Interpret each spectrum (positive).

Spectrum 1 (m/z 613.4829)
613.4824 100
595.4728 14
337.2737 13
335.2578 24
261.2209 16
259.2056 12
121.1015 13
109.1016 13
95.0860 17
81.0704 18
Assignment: Ion formula C39H65O5+; adduct and structure open. Class: Glycerolipids. Retention 439 s.

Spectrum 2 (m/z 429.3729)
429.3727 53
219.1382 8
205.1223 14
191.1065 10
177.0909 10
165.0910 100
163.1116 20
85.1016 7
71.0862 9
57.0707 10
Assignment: Ion formula C29H49O2+; adduct and structure open. Class: Prenol lipids. Retention 439 s.

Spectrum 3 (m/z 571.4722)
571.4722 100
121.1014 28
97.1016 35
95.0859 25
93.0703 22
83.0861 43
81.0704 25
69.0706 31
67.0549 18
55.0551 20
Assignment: Ion formula C37H63O4+; adduct and structure open. Class: Glycerolipids. Retention 439 s.

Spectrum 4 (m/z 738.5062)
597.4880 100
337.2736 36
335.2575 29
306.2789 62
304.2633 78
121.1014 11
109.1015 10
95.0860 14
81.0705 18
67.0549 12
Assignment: [M+H]+ of PE 36:5, C41H72NO8P (rule-based lipid annotation). Retention 439 s.

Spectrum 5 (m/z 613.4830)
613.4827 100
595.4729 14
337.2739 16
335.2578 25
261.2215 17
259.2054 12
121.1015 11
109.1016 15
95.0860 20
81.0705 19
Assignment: Ion formula C39H65O5+; adduct and structure open. Class: Glycerolipids. Retention 440 s.

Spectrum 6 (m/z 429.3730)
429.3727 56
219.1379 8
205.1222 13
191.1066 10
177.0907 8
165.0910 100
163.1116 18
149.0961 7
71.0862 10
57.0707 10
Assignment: Ion formula C29H49O2+; adduct and structure open. Class: Prenol lipids. Retention 440 s.

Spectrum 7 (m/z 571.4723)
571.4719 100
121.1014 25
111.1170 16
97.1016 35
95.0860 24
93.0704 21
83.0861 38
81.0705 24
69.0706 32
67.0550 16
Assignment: Ion formula C37H63O4+; adduct and structure open. Class: Glycerolipids. Retention 441 s.

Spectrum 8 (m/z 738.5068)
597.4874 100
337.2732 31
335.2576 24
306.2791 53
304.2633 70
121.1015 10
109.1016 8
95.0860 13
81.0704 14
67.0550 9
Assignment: PE 36:5, C41H72NO8P, [M+H]+; phosphatidylethanolamine by its class-specific fragments. Retention 441 s.

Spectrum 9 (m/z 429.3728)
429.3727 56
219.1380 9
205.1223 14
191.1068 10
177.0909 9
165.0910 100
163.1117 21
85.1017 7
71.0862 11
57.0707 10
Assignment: Ion formula C29H49O2+; adduct and structure open. Class: Prenol lipids. Retention 441 s.

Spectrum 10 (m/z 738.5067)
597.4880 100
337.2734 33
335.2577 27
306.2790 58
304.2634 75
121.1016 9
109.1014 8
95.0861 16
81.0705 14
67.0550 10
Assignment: Lipid: PE 36:5 (C41H72NO8P, [M+H]+). Retention 442 s.

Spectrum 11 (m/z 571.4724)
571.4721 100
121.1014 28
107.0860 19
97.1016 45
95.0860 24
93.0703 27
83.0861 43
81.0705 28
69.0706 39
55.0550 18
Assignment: Ion formula C37H63O4+; adduct and structure open. Class: Glycerolipids. Retention 442 s.

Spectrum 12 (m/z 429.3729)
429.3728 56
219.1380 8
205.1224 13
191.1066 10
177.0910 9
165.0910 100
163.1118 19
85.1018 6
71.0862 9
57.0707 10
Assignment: Ion formula C29H49O2+; adduct and structure open. Class: Prenol lipids. Retention 443 s.

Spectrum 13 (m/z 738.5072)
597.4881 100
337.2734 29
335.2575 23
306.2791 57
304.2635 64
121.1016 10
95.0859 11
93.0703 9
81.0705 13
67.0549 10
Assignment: [M+H]+ of PE 36:5, C41H72NO8P (rule-based lipid annotation). Retention 443 s.

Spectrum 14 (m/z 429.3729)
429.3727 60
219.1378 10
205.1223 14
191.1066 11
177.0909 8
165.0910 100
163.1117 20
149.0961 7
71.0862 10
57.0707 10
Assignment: Ion formula C29H49O2+; adduct and structure open. Class: Prenol lipids. Retention 444 s.

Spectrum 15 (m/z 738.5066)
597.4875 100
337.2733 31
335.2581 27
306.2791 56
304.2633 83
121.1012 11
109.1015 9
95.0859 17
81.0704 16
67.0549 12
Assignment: PE 36:5, C41H72NO8P, [M+H]+; phosphatidylethanolamine by its class-specific fragments. Retention 444 s.

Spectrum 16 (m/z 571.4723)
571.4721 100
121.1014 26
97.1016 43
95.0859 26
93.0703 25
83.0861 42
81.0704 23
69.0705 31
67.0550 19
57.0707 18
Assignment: Ion formula C37H63O4+; adduct and structure open. Class: Glycerolipids. Retention 444 s.

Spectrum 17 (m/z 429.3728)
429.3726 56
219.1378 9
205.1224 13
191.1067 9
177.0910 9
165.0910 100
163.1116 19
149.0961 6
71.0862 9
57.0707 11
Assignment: Ion formula C29H49O2+; adduct and structure open. Class: Prenol lipids. Retention 445 s.

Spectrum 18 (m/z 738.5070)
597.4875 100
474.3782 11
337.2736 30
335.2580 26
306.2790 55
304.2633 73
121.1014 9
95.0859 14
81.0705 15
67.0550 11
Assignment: PE 36:5, C41H72NO8P, [M+H]+; phosphatidylethanolamine by its class-specific fragments. Retention 445 s.

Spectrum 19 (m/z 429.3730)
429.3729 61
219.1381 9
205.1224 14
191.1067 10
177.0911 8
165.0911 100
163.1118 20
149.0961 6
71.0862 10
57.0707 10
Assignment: Ion formula C29H49O2+; adduct and structure open. Class: Prenol lipids. Retention 446 s.

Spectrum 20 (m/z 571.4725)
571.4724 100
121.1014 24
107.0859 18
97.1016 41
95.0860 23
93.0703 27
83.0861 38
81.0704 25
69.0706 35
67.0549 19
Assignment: Ion formula C37H63O4+; adduct and structure open. Class: Glycerolipids. Retention 447 s.

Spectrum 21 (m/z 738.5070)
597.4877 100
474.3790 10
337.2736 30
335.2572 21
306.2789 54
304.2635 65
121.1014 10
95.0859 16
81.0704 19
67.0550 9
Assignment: phosphatidylethanolamine; PE 36:5; C41H72NO8P; [M+H]+. Retention 447 s.

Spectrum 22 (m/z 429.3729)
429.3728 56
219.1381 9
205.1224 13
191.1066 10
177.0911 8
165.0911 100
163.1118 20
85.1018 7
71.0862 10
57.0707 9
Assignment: Ion formula C29H49O2+; adduct and structure open. Class: Prenol lipids. Retention 447 s.

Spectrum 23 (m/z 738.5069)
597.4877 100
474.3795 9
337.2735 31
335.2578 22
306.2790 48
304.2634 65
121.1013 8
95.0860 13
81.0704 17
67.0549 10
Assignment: phosphatidylethanolamine; PE 36:5; C41H72NO8P; [M+H]+. Retention 448 s.

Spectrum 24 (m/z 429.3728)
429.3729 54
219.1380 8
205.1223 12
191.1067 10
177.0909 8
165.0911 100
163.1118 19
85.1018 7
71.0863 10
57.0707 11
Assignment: Ion formula C29H49O2+; adduct and structure open. Class: Prenol lipids. Retention 449 s.

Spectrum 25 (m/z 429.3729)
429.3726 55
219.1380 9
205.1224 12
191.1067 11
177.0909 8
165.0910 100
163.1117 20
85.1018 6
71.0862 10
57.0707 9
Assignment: Ion formula C29H49O2+; adduct and structure open. Class: Prenol lipids. Retention 450 s.

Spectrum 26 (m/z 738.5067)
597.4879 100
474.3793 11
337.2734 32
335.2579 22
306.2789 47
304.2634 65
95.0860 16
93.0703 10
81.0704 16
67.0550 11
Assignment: Lipid: PE 36:5 (C41H72NO8P, [M+H]+). Retention 450 s.

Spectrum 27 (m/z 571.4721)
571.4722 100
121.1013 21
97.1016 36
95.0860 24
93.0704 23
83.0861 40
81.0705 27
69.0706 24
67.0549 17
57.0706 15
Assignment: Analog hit: DG 36:6 | [M+H]+ | delta -42.0106 | -C2H2O. (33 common, 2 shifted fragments) Formula C37H62O4, [M+H]+. The link is tentative. Retention 450 s.

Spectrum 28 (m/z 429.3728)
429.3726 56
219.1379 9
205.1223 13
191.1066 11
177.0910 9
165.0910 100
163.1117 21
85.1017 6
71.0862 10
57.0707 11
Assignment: Ion formula C29H49O2+; adduct and structure open. Class: Prenol lipids. Retention 451 s.

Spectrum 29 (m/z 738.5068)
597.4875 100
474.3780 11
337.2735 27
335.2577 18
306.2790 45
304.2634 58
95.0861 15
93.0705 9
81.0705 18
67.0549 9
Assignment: Fragments are those of a phosphatidylethanolamine. Mass fits PE 36:5, C41H72NO8P, as [M+H]+. Retention 452 s.

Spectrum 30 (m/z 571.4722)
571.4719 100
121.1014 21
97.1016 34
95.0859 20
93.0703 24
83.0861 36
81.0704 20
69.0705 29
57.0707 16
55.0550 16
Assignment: Ion formula C37H63O4+; adduct and structure open. Class: Glycerolipids. Retention 452 s.

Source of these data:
Species: Selaginella kraussiana
MS platform: Orbitrap Fusion
Study design: Survey of n-butanol extracts of many plant species and tissues (leaf, stem, flower) collected from a botanical garden, analysed by LC-MS/MS for plant peptides and metabolites. Each species and tissue is mostly a single extract, so the design does not support matched comparisons.
Sample: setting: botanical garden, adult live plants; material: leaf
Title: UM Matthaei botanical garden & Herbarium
